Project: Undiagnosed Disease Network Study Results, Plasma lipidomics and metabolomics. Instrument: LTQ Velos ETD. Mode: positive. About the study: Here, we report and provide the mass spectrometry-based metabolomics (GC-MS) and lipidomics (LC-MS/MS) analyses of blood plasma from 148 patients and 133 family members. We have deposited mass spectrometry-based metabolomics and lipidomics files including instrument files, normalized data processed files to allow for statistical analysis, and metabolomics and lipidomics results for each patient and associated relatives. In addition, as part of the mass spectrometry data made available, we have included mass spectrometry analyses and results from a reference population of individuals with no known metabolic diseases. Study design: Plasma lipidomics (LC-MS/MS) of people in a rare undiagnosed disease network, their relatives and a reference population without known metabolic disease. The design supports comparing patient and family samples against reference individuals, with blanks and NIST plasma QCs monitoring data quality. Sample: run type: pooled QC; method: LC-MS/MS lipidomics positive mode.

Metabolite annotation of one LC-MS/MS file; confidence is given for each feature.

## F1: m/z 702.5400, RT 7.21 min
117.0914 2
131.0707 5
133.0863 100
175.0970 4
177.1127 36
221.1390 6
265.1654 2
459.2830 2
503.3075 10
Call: Likely formula C35H72O12 ([M+NH4]+, ion C35H76NO12+). Class: Organooxygen compounds.
Fragment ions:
  503.3075 C22H47O12+
  221.1390 C10H21O5+
  177.1127 C8H17O4+
  133.0863 C6H13O3+
  131.0707 C6H11O3+
Structure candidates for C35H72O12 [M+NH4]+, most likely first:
  CCCCCCCCCCCCCOCCOCCOCCOCCOCCOCCOCCOCCOCCOCCOCCO: 26%
  CC(C)CCCCCCCCCCOCCOCCOCCOCCOCCOCCOCCOCCOCCOCCOCCO: 11%
  other: 63%

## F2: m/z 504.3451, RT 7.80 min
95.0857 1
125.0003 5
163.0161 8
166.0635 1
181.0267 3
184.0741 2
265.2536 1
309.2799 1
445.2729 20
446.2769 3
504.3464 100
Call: Lipid LPC O-18:3 (C26H50NO6P, [M+H]+); chains and positions are not fixed.
Fragment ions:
  504.3464 precursor
  445.2729 C23H42O6P+ (C3H9N lost)
  309.2799 C20H37O2+
  265.2536 C18H33O+
  184.0741 C5H15NO4P+
  181.0267 C5H10O5P+
  163.0161 C5H8O4P+
  125.0003 C2H6O4P+

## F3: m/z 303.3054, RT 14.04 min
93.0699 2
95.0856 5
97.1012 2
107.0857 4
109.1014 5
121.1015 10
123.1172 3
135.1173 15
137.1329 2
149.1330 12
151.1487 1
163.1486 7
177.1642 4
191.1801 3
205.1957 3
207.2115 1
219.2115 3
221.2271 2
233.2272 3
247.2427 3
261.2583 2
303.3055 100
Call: Ion formula C22H39+; adduct and structure open. Possibly formed in the source.
Fragment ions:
  303.3055 precursor
  261.2583 C19H33+ (C3H6 lost)
  247.2427 C18H31+ (C4H8 lost)
  233.2272 C17H29+ (C5H10 lost)
  221.2271 C16H29+ (C6H10 lost)
  219.2115 C16H27+ (C6H12 lost)
  207.2115 C15H27+ (C7H12 lost)
  205.1957 C15H25+ (C7H14 lost)
  191.1801 C14H23+
  177.1642 C13H21+
  163.1486 C12H19+
  151.1487 C11H19+
  149.1330 C11H17+
  137.1329 C10H17+
  135.1173 C10H15+
  123.1172 C9H15+
  121.1015 C9H13+
  109.1014 C8H13+
  107.0857 C8H11+
  97.1012 C7H13+
  95.0856 C7H11+
  93.0699 C7H9+

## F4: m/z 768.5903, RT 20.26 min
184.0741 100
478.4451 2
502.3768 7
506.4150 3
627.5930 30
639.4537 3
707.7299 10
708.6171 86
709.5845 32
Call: Level 3: PC O-36:4 | C44H82NO7P | [M+H]+.
Fragment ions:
  184.0741 C5H15NO4P+

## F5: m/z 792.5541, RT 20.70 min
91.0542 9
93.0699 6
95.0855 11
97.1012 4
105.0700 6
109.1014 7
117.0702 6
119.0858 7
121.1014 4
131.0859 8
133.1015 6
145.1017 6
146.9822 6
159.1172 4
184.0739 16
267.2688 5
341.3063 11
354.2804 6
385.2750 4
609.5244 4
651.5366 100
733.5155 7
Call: Ion formula C45H79NO8P+; adduct and structure open. Class: Glycerophospholipids.
Fragment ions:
  733.5155 C43H74O7P+ (C2H5NO lost)
  651.5366 C43H71O4+
  385.2750 C25H37O3+
  354.2804 C24H36NO+
  341.3063 C21H41O3+
  267.2688 C18H35O+
  184.0739 C5H15NO4P+
  145.1017 C11H13+
  133.1015 C10H13+
  131.0859 C10H11+
  119.0858 C9H11+
  117.0702 C9H9+
  109.1014 C8H13+
  105.0700 C8H9+
  97.1012 C7H13+
  95.0855 C7H11+
  93.0699 C7H9+
  91.0542 C7H7+

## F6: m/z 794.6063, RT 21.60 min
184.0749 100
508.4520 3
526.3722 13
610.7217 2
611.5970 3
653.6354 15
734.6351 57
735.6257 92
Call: ether phosphatidylcholine; PC O-38:5; C46H84NO7P; [M+H]+.

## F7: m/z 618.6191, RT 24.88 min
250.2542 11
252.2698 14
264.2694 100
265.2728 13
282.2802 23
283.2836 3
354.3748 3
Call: Ion formula C41H80NO2+; adduct and structure open. Class: Sphingolipids.
Fragment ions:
  282.2802 C18H36NO+
  264.2694 C18H34N+
  252.2698 C17H34N+
  250.2542 C17H32N+
